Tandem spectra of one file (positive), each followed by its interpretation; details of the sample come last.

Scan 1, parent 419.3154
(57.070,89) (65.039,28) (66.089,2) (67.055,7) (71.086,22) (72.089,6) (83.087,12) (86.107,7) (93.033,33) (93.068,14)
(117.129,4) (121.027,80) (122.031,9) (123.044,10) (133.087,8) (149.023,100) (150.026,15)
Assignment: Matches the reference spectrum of Diisononyl phthalate. Formula C26H42O4, ion [M+H]+, structure CC(C)CCCCCCOC(=O)c1ccccc1C(=O)OCCCCCCC(C)C. No standard was run, so an isomer is possible. Belongs to Benzenoids > Benzene and substituted derivatives. RT 9.4 min.
Peak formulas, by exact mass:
  149.023 C8H5O3+
  121.027 C7H5O2+
  93.033 C6H5O+
  71.086 C5H11+
  65.039 C5H5+
  57.070 C4H9+

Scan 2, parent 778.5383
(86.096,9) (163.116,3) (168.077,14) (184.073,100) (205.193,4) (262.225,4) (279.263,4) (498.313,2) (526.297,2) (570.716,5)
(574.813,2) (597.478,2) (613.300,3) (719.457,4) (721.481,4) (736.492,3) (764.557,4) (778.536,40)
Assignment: [M+H]+ of PC 36:6, C44H76NO8P (rule-based lipid annotation). RT 9.5 min.
Peak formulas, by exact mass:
  778.536 C44H77NO8P+ precursor
  168.077 C9H12O3+•
  86.096 C5H12N+

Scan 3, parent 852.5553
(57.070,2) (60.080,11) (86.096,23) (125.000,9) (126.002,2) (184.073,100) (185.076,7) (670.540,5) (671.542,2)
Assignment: Fragments are those of a phosphatidylcholine. Mass fits PC 42:11, C50H78NO8P, as [M+H]+. RT 9.2 min.
Peak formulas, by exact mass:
  670.540 C42H72NO5+
  125.000 C2H6O4P+
  86.096 C5H12N+
  60.080 C3H10N+

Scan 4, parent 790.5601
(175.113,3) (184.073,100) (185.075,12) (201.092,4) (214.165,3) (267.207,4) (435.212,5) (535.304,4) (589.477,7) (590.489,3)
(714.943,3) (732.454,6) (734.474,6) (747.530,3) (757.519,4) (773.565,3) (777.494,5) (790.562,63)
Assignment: The ion is C42H81NO10P+. Class: Glycerophospholipids. RT 8.4 min.
Peak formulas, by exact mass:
  790.562 C42H81NO10P+ precursor
  535.304 C26H48O9P+
  435.212 C20H36O8P+
  267.207 C13H32O3P+

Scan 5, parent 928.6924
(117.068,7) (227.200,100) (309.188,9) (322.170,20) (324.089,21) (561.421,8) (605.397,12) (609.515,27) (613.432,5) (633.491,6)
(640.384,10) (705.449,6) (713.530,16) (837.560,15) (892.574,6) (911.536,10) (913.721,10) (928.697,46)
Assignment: Not annotated. RT 9.8 min.

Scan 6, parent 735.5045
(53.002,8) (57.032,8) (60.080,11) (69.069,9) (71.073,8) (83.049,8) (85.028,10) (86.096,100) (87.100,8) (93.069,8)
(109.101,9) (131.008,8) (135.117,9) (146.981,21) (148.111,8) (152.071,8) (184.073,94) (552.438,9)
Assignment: The ion is C39H73N2NaO7P+. RT 7.6 min.
Peak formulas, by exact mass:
  152.071 C8H10NO2+
  146.981 C4N2NaO3+
  135.117 C10H15+
  131.008 C3H3N2O4+
  109.101 C8H13+
  86.096 C5H12N+
  85.028 C4H5O2+
  83.049 C5H7O+
  69.069 C5H9+
  60.080 C3H10N+
  53.002 C3HO+

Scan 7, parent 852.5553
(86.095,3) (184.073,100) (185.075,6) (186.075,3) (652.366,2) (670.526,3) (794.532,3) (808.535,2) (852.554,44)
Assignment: Lipid: PC 42:11 (C50H78NO8P, [M+H]+). RT 9.1 min.

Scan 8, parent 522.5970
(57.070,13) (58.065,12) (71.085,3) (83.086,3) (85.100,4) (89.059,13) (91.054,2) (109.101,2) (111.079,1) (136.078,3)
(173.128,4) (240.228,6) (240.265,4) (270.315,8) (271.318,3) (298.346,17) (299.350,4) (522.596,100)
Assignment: The ion is C36H76N+. Class: Organonitrogen compounds. RT 9.2 min.
Possible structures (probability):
  hexadecyl-dimethyl-octadecylazanium, CCCCCCCCCCCCCCCCCC[N+](C)(C)CCCCCCCCCCCCCCCC as [M]+, p=14%
  N,N-Didodecyl-1-dodecanamine, CCCCCCCCCCCCN(CCCCCCCCCCCC)CCCCCCCCCCCC as [M+H]+, p=5%
  hexadecyl-dimethyl-octadecan-2-ylazanium, CCCCCCCCCCCCCCCCC(C)[N+](C)(C)CCCCCCCCCCCCCCCC as [M]+, p=5%
  something else, p=76%
Peak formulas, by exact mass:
  522.596 C36H76N+ precursor
  298.346 C20H44N+
  270.315 C18H40N+
  85.100 C6H13+
  83.086 C6H11+
  71.085 C5H11+
  58.065 C3H8N+
  57.070 C4H9+

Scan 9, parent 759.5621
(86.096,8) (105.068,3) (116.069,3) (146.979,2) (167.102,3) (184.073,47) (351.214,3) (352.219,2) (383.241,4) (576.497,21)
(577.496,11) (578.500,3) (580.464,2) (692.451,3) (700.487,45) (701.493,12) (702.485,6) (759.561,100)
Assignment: The ion is C39H81N2NaO8P+. Class: Sphingolipids. RT 8.0 min.
Peak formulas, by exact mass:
  759.561 C39H81N2NaO8P+ precursor
  700.487 C36H72NNaO8P+ (C3H9N lost)
  167.102 C5H15N2O4+
  86.096 C5H12N+

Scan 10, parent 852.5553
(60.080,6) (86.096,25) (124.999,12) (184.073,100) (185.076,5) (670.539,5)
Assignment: [M+H]+ of PC 42:11, C50H78NO8P (rule-based lipid annotation). RT 9.1 min.
Peak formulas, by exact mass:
  670.539 C42H72NO5+
  124.999 C2H6O4P+
  86.096 C5H12N+
  60.080 C3H10N+

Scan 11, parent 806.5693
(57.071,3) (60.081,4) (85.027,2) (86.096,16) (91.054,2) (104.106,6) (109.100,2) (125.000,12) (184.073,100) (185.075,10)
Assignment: PC 38:6, C46H80NO8P, [M+H]+; phosphatidylcholine by its class-specific fragments. RT 9.3 min.
Peak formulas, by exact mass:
  125.000 C2H6O4P+
  86.096 C5H12N+
  60.081 C3H10N+

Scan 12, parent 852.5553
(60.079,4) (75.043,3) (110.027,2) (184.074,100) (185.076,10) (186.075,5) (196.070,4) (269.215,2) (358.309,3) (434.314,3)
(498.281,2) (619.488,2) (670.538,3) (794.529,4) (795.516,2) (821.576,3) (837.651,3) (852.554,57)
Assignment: Lipid: PC 42:11 (C50H78NO8P, [M+H]+). RT 9.1 min.

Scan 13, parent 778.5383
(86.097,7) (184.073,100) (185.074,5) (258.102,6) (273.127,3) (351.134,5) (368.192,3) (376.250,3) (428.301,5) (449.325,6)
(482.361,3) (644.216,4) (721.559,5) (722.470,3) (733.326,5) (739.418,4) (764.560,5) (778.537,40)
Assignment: Fragments are those of a phosphatidylcholine. Mass fits PC 36:6, C44H76NO8P, as [M+H]+. RT 9.5 min.
Peak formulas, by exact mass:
  778.537 C44H77NO8P+ precursor
  449.325 C27H45O5+
  351.134 C18H24O5P+
  86.097 C5H12N+

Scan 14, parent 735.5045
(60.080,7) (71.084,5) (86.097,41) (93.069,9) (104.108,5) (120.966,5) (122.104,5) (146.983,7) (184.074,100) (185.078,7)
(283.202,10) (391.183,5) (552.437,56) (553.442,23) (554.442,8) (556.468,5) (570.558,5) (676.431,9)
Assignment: The ion is C39H73N2NaO7P+. Class: Sphingolipids. RT 7.6 min.
Peak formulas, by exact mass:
  676.431 C36H64NNaO7P+ (C3H9N lost)
  570.558 C37H73NNaO+
  556.468 C34H63NNaO3+
  146.983 C2H5NaO4P+
  104.108 C5H14NO+
  86.097 C5H12N+

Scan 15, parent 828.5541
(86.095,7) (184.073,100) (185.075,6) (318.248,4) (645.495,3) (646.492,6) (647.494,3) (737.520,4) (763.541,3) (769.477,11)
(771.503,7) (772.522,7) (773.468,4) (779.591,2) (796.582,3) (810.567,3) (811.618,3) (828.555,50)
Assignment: The ion is C46H80NNaO8P+. Class: Glycerophospholipids. Another ion of the same compound would help confirm this. RT 9.4 min.
Peak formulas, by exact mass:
  828.555 C46H80NNaO8P+ precursor
  772.522 C43H76NNaO7P+ (C3H4O lost)
  769.477 C43H71NaO8P+ (C3H9N lost)

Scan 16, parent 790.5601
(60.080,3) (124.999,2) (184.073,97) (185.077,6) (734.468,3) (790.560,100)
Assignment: Ion C42H81NO10P+, likely [M+H]+ of C42H80NO10P; structure open. Class: Glycerophospholipids. RT 8.0 min.

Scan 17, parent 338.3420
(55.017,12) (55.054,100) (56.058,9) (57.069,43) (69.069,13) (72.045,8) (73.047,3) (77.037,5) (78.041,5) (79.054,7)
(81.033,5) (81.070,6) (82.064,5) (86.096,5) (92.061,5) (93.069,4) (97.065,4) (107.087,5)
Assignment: The ion is C22H44NO+. RT 8.8 min.
Peak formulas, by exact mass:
  97.065 C6H9O+
  93.069 C7H9+
  86.096 C5H12N+
  81.070 C6H9+
  81.033 C5H5O+
  79.054 C6H7+
  72.045 C3H6NO+
  57.069 C4H9+
  55.054 C4H7+
  55.017 C3H3O+

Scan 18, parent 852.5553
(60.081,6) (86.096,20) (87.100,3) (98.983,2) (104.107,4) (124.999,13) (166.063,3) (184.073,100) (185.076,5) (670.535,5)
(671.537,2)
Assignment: PC 42:11, C50H78NO8P, [M+H]+; phosphatidylcholine by its class-specific fragments. Only the total of carbons and double bonds is known. RT 9.1 min.
Peak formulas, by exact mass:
  86.096 C5H12N+
  60.081 C3H10N+

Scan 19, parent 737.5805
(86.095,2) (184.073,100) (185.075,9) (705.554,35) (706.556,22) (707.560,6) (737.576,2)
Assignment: The ion is C39H82N2O8P+. Class: Glycerophospholipids. RT 8.0 min.
Peak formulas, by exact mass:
  737.576 C39H82N2O8P+ precursor
  705.554 C38H78N2O7P+ (CH4O lost)

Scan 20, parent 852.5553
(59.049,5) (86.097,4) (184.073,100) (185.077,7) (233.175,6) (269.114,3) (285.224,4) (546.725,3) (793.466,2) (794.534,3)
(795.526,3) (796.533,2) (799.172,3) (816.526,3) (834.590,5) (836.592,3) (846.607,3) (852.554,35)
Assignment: Fragments are those of a phosphatidylcholine. Mass fits PC 42:11, C50H78NO8P, as [M+H]+. RT 9.2 min.
Peak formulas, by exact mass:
  852.554 C50H79NO8P+ precursor
  233.175 C12H25O4+
  86.097 C5H12N+
  59.049 C3H7O+

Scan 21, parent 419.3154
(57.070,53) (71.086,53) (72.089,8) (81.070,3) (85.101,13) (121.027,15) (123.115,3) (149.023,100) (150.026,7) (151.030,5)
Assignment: Diisononyl phthalate, C26H42O4, [M+H]+, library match (level 2). SMILES CC(C)CCCCCCOC(=O)c1ccccc1C(=O)OCCCCCCC(C)C Stereochemistry is not determined. Class: Benzene and substituted derivatives. RT 9.5 min.
Peak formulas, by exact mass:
  149.023 C8H5O3+
  85.101 C6H13+
  71.086 C5H11+
  57.070 C4H9+

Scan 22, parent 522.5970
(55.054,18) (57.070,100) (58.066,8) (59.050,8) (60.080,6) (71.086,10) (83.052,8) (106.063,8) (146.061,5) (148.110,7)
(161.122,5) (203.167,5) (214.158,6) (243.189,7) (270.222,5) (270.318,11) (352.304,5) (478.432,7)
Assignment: The ion is C36H76N+. Class: Organonitrogen compounds. RT 9.2 min.
Peak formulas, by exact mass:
  71.086 C5H11+
  60.080 C3H10N+
  58.066 C3H8N+
  57.070 C4H9+
  55.054 C4H7+

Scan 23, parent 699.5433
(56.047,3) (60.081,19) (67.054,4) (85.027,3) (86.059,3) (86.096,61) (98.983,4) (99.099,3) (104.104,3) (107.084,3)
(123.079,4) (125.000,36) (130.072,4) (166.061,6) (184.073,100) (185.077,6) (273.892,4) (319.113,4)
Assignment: Level 3: SM 34:3;O2 | C39H75N2O6P | [M+H]+. Sum composition; the individual chains are not resolved. RT 8.8 min.
Peak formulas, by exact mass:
  125.000 C2H6O4P+
  86.096 C5H12N+
  60.081 C3H10N+

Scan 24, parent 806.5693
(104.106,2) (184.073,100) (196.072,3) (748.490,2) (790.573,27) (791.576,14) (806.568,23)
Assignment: Fragments are those of a phosphatidylcholine. Mass fits PC 38:6, C46H80NO8P, as [M+H]+. RT 9.4 min.

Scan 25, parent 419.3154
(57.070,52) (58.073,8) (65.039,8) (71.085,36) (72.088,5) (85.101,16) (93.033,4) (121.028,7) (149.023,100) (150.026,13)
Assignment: [M+H]+, C26H42O4, CC(C)CCCCCCOC(=O)c1ccccc1C(=O)OCCCCCCC(C)C, Diisononyl phthalate [level 2] Isomers are not excluded. Belongs to Benzenoids > Benzene and substituted derivatives. RT 9.7 min.
Peak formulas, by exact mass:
  149.023 C8H5O3+
  121.028 C7H5O2+
  93.033 C6H5O+
  85.101 C6H13+
  71.085 C5H11+
  65.039 C5H5+
  57.070 C4H9+

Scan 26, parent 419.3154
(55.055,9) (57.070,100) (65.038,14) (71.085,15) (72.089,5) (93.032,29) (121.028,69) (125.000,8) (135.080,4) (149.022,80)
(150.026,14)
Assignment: Diisononyl phthalate, C26H42O4, [M+H]+, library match (level 2). SMILES CC(C)CCCCCCOC(=O)c1ccccc1C(=O)OCCCCCCC(C)C Isomers are not excluded. Belongs to Benzene and substituted derivatives. RT 9.5 min.
Peak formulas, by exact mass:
  121.028 C7H5O2+
  71.085 C5H11+
  65.038 C5H5+
  57.070 C4H9+

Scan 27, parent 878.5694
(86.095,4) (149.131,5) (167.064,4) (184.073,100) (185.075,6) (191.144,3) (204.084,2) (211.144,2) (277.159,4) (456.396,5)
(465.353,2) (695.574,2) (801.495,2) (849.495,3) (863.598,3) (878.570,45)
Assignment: PC 44:12, C52H80NO8P, [M+H]+; phosphatidylcholine by its class-specific fragments. RT 9.5 min.

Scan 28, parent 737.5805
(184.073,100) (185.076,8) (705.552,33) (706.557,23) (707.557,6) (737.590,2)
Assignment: The ion is C39H82N2O8P+. Class: Glycerophospholipids. RT 8.1 min.
Peak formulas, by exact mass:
  705.552 C38H78N2O7P+ (CH4O lost)

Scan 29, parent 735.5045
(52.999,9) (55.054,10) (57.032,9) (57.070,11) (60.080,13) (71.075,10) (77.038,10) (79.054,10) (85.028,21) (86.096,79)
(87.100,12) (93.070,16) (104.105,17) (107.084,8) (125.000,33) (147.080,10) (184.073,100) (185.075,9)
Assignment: The ion is C39H73N2NaO7P+. RT 7.6 min.
Peak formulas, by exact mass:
  147.080 C10H11O+
  93.070 C7H9+
  86.096 C5H12N+
  85.028 C4H5O2+
  79.054 C6H7+
  77.038 C6H5+
  60.080 C3H10N+
  57.070 C4H9+
  55.054 C4H7+
  52.999 CH2NaO+

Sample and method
Source: Tunicata
Mass spectrometer: 6545 Q-TOF LC/MS
Preparation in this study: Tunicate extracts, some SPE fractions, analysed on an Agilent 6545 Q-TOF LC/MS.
Material: tunicate
Method: Agilent 6545 Q-TOF LC/MS
Dataset: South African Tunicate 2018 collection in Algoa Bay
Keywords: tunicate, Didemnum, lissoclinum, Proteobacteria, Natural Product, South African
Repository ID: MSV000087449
